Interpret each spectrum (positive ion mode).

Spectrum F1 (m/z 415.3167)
84.0813   100.0 "C5H10N+" | 85.0891   4.0 | 95.0859   3.0 | 100.0397   20.5 "C4H6NO2+" | 102.0917   42.7 "C5H12NO+" | 105.0703   4.3 "C8H9+" | 109.1017   3.5 | 112.0395   4.4 "C5H6NO2+" | 119.1180   12.0 "C5H15N2O+" | 137.1072   4.2 "C8H13N2+" | 138.0914   5.2 "C8H12NO+" | 154.0862   9.7 "C8H12NO2+" | 165.1022   10.2 "C9H13N2O+" | 183.1126   3.5 | 201.1233   77.6 "C9H17N2O3+" | 219.1338   61.5 "C9H19N2O4+" | 315.2998   3.5 | 397.3058   12.6 "C22H41N2O4+" | 415.3139   17.7 "C22H43N2O5+ precursor"
Interpretation: Tentative composition C22H43N2O5+. Estimated probability 0.73. Eluted at 394 s.

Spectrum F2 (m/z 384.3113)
81.0704   16.4 "C6H9+" | 91.0548   18.2 "C7H7+" | 95.0859   11.2 "C7H11+" | 105.0703   35.0 "C8H9+" | 109.1014   18.8 "C8H13+" | 113.0236   14.3 "C5H5O3+" | 125.0960   25.5 "C8H13O+" | 127.1119   20.0 "C8H15O+" | 133.1012   18.7 "C10H13+" | 147.1166   11.4 "C11H15+" | 151.1115   58.5 "C10H15O+" | 155.1066   15.0 "C9H15O2+" | 165.1271   15.6 "C11H17O+" | 183.1385   13.5 "C11H19O2+" | 193.1586   26.6 "C13H21O+" | 199.1486   14.8 "C15H19+" | 221.1537   43.8 | 285.2206   18.7 "C20H29O+" | 303.2316   44.5 "C20H31O2+" | 321.2423   100.0 "C20H33O3+" | 339.2526   15.4 "C20H35O4+" | 384.3127   23.4 "C22H42NO4+ precursor"
Interpretation: Tentative composition C22H42NO4+. Estimated probability 0.63. Eluted at 395 s.

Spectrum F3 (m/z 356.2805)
81.0704   12.5 "C6H9+" | 87.0446   15.4 "C4H7O2+" | 105.0703   17.9 "C8H9+" | 107.0859   14.6 "C8H11+" | 109.1015   12.7 "C8H13+" | 125.0961   16.4 "C8H13O+" | 127.1117   24.2 "C8H15O+" | 133.1011   20.1 "C10H13+" | 141.0908   13.0 "C8H13O2+" | 151.1117   76.9 "C10H15O+" | 155.1067   13.2 "C9H15O2+" | 158.0602   27.0 | 165.1274   18.9 "C11H17O+" | 183.1378   12.9 "C11H19O2+" | 187.1118   14.0 "C13H15O+" | 193.1587   27.8 "C13H21O+" | 199.1479   17.0 | 221.1536   55.0 | 285.2211   19.7 "C20H29O+" | 303.2317   59.3 "C20H31O2+" | 315.1942   18.4 | 321.2421   100.0 "C20H33O3+"
Interpretation: C20H38NO4+; most likely C20H34O4 as [M+NH4]+. No structure assigned. Estimated probability 0.99. Eluted at 395 s.

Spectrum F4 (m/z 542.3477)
91.0547   6.6 "C7H7+" | 95.0860   3.1 | 159.1167   3.0 | 197.1322   3.5 | 211.1480   3.4 | 227.1429   4.1 "C16H19O+" | 271.1689   3.0 | 307.2408   3.2 | 317.2262   10.2 "C24H29+" | 335.2367   45.1 "C24H31O+" | 353.2472   100.0 "C24H33O2+" | 371.2578   57.1 "C24H35O3+" | 389.2679   3.1 | 489.2995   5.7 "C32H41O4+" | 507.3106   3.9
Interpretation: C32H48NO6+; most likely C32H44O6 as [M+NH4]+. No structure assigned. Likely class: Steroids and steroid derivatives. Estimated probability 0.99. Eluted at 395 s.

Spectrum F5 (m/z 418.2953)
81.0704   44.0 "C6H9+" | 83.0860   28.6 "C6H11+" | 91.0548   20.1 "C7H7+" | 93.0703   37.6 "C7H9+" | 95.0860   38.1 "C7H11+" | 105.0702   91.3 "C8H9+" | 107.0863   30.2 "C8H11+" | 109.1014   51.9 "C8H13+" | 111.0808   15.9 "C7H11O+" | 119.0857   30.2 "C9H11+" | 121.1012   27.4 "C9H13+" | 135.1169   25.2 "C10H15+" | 137.0963   100.0 "C9H13O+" | 145.1012   20.3 "C11H13+" | 147.1169   44.3 "C11H15+" | 155.1066   38.6 "C9H15O2+" | 159.1171   25.5 "C12H15+" | 161.1317   36.0 "C12H17+" | 163.1115   30.7 "C11H15O+" | 199.0750   16.7 "C13H11O2+" | 201.1640   53.7 "C15H21+" | 219.1743   62.8 "C15H23O+"
Interpretation: The ion is C25H40NO4+. Estimated probability 0.99. Eluted at 395 s.

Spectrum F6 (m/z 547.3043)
91.0549   1.6 | 105.0700   2.1 "C8H9+" | 121.0650   21.4 "C8H9O+" | 122.0682   8.2 | 159.0416   4.1 "C8H8NaO2+" | 356.2658   2.0 | 411.2500   49.5 "C24H36NaO4+" | 429.2621   3.9 | 452.2762   1.8 | 476.3233   9.0 | 494.3352   4.0 | 547.3028   100.0 "C32H44NaO6+ precursor"
Interpretation: C32H44NaO6+; most likely C32H44O6 as [M+Na]+. No structure assigned. Likely class: Steroids and steroid derivatives. Another ion of the same compound would help confirm this. Estimated probability 0.92. Eluted at 396 s.

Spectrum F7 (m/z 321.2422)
81.0705   30.1 "C6H9+" | 83.0861   23.7 "C6H11+" | 91.0547   32.3 "C7H7+" | 93.0703   27.1 "C7H9+" | 105.0702   68.4 "C8H9+" | 107.0859   23.9 "C8H11+" | 109.0653   24.3 "C7H9O+" | 109.1015   25.7 "C8H13+" | 121.1012   19.4 "C9H13+" | 123.1169   22.3 "C9H15+" | 125.0962   28.8 "C8H13O+" | 127.1118   39.2 "C8H15O+" | 133.1011   30.8 "C10H13+" | 149.1325   27.6 "C11H17+" | 151.1117   100.0 "C10H15O+" | 165.1273   22.5 "C11H17O+" | 167.1433   21.9 "C11H19O+" | 193.1584   38.6 "C13H21O+" | 199.1483   20.1 | 221.1537   48.3 "C14H21O2+" | 303.2315   36.3 "C20H31O2+" | 321.2414   23.0 "C20H33O3+ precursor"
Interpretation: The ion is C20H33O3+. Estimated probability 0.99. Eluted at 397 s.

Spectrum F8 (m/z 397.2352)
81.0705   4.2 "C6H9+" | 89.0602   3.7 | 105.0701   3.0 | 159.0416   11.2 "C8H8NaO2+" | 261.1824   100.0 "C15H26NaO2+" | 397.2352   91.5 "C23H34NaO4+ precursor"
Interpretation: C23H34NaO4+; most likely C23H34O4 as [M+Na]+. No structure assigned. Likely class: Prenol lipids. Estimated probability 0.96. Eluted at 398 s.

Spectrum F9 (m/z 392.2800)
81.0704   100.0 "C6H9+" | 93.0704   27.8 "C7H9+" | 95.0860   60.0 "C7H11+" | 105.0702   40.5 "C8H9+" | 107.0858   65.7 "C8H11+" | 109.1015   60.7 "C8H13+" | 111.1171   17.6 "C8H15+" | 119.0857   46.0 "C9H11+" | 121.1013   51.2 "C9H13+" | 123.1170   48.9 "C9H15+" | 125.0962   14.8 "C8H13O+" | 133.1012   44.6 "C10H13+" | 135.1169   29.0 "C10H15+" | 139.1118   19.8 "C9H15O+" | 147.1167   76.3 "C11H15+" | 149.1324   39.0 "C11H17+" | 153.1273   19.5 "C10H17O+" | 161.1325   27.4 "C12H17+" | 163.1479   17.8 "C12H19+" | 165.1273   26.4 "C11H17O+" | 203.1794   79.2 "C15H23+" | 221.1898   64.0 "C15H25O+"
Interpretation: The ion is C23H38NO4+. Estimated probability 0.95. Eluted at 398 s.

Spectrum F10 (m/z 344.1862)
91.0547   44.5 "C7H7+" | 105.0702   46.5 "C8H9+" | 137.0597   9.6 "C8H9O2+" | 145.1011   6.6 "C11H13+" | 149.0597   5.9 "C9H9O2+" | 191.1066   100.0 "C12H15O2+" | 327.0776   10.6
Interpretation: Tentative composition C20H26NO4+. Estimated probability 0.83. Eluted at 400 s.

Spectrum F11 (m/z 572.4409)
81.0706   3.9 | 83.0861   3.9 | 85.1018   26.3 "C6H13+" | 87.0445   6.8 "C4H7O2+" | 89.0602   100.0 "C4H9O2+" | 95.0858   4.2 "C7H11+" | 99.1171   3.6 | 105.0700   8.2 "C8H9+" | 109.1014   4.6 "C8H13+" | 117.0913   9.5 "C6H13O2+" | 133.0860   54.6 "C6H13O3+" | 135.1166   3.8 | 141.1639   4.7 "C10H21+" | 145.1012   3.7 | 159.1167   3.7 | 177.1124   18.2 "C8H17O4+" | 221.1369   3.9 | 229.2158   8.4 "C14H29O2+" | 273.2424   4.5 "C16H33O3+" | 355.2630   23.3 | 435.2944   4.1 | 555.4138   8.6
Interpretation: C28H62NO10+; most likely C28H58O10 as [M+NH4]+. No structure assigned. Likely class: Organooxygen compounds. Estimated probability 0.93. Eluted at 400 s.
Candidates for C28H58O10 [M+NH4]+, with the chance of each: CCCCCCCCCCOCCOCCOCCOCCOCCOCCOCCOCCOCCO, p=0.46; CC(C)CCCCCCCOCCOCCOCCOCCOCCOCCOCCOCCOCCO, p=0.05; other, p=0.49

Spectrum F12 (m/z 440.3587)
83.0859   3.5 | 85.1017   21.4 "C6H13+" | 89.0602   100.0 "C4H9O2+" | 105.0703   5.9 "C8H9+" | 109.1016   3.3 | 117.0914   3.8 | 133.0860   50.9 "C6H13O3+" | 133.1007   6.7 "C10H13+" | 141.1638   3.2 | 177.1121   14.9 "C8H17O4+" | 180.9799   3.6 | 185.1902   4.2 "C12H25O+" | 198.9907   7.1 | 229.2163   8.6 "C14H29O2+" | 273.2425   4.2 | 283.1749   18.2 "C12H27O7+" | 423.3318   25.4 "C22H47O7+"
Interpretation: C22H50NO7+; most likely C22H46O7 as [M+NH4]+. No structure assigned. Likely class: Organooxygen compounds. Estimated probability 0.97. Eluted at 400 s.
Candidates for C22H46O7 [M+NH4]+, with the chance of each: CCCCCCCCCCOCCOCCOCCOCCOCCOCCO, p=0.45; CC(C)CCCCCCCOCCOCCOCCOCCOCCOCCO, p=0.06; other, p=0.49

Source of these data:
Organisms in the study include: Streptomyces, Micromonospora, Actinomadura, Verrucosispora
MS platform: Q Exactive
Study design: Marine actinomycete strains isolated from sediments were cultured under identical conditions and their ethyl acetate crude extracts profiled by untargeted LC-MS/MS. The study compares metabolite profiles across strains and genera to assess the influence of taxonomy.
Strain: PTE-030
Method: Q Exactive, C18, positive mode
Extract: ethyl acetate
Material: bacterial culture crude extract
Medium: medium A1
Time: 7 days
Title: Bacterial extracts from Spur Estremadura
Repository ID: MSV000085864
